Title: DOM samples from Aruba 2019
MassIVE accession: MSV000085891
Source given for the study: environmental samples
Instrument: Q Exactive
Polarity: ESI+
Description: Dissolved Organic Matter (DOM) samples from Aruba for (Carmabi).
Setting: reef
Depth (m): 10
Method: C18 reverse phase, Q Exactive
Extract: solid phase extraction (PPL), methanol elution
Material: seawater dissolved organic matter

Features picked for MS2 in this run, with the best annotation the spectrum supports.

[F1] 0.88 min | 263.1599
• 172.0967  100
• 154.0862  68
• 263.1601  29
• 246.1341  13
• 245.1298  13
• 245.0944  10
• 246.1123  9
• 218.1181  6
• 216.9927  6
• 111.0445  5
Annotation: C11H23N2O5+; most likely C11H22N2O5 as [M+H]+. No structure assigned.

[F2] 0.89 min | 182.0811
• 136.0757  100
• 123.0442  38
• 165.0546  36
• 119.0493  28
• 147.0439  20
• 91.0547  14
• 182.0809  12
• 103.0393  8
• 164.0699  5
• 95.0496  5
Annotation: Level 2: Tyrosine | C9H11NO3 | [M+H]+ | NC(Cc1ccc(O)cc1)C(=O)O

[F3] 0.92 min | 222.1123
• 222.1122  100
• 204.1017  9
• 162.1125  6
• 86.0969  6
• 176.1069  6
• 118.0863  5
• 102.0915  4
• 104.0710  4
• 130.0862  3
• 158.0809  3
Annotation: Main product ions: 204.1017 C12H14NO2+, 176.1069 C11H14NO+, 118.0863 C5H12NO2+, 104.0710 C4H10NO2+, 102.0915 C5H12NO+, 86.0969 C5H12N+. Composition C12H16NO3+; not identified further.

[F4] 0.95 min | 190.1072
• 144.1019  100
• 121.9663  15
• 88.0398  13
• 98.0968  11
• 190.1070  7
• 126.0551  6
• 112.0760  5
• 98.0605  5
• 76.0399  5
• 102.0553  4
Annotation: Composition C8H16NO4+; not identified further.

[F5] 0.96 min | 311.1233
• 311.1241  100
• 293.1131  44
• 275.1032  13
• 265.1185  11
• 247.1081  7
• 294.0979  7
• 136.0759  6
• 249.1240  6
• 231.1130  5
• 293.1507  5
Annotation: Peaks explained: 293.1131 C14H17N2O5+, 275.1032 C14H15N2O4+, 265.1185 C13H17N2O4+, 247.1081 C13H15N2O3+. C14H19N2O6+; most likely C14H18N2O6 as [M+H]+. No structure assigned.

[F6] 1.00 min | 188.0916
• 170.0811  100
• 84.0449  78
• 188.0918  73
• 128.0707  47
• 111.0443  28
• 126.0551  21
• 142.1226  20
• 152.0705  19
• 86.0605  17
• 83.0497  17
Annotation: Composition C8H14NO4+; not identified further. Likely class: Organooxygen compounds.

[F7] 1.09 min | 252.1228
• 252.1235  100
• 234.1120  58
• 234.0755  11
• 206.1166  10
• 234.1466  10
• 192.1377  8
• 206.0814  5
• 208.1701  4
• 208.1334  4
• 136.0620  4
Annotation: C13H18NO4+; most likely C13H17NO4 as [M+H]+. No structure assigned.

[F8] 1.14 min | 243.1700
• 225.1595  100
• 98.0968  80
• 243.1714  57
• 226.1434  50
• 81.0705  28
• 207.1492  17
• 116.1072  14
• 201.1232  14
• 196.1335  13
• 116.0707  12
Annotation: Composition C12H23N2O3+; not identified further.

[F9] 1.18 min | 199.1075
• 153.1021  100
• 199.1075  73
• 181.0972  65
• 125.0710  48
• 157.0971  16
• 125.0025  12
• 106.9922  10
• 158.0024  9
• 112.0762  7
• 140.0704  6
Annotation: Peaks explained: 181.0972 C9H13N2O2+, 157.0971 C7H13N2O2+, 153.1021 C8H13N2O+, 125.0710 C6H9N2O+. Composition C9H15N2O3+; not identified further.

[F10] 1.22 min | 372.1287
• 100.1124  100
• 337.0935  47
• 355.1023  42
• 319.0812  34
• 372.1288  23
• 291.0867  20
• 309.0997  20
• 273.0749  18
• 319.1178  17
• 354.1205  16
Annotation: Composition C16H22NO9+; not identified further.

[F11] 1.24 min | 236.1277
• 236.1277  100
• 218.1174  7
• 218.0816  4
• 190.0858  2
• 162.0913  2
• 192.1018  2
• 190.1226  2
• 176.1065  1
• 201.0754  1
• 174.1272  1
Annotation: Composition C13H18NO3+; not identified further.

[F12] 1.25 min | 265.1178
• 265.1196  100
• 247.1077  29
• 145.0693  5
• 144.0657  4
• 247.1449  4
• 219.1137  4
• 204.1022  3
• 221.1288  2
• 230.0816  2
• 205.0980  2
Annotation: Composition C13H17N2O4+; not identified further.
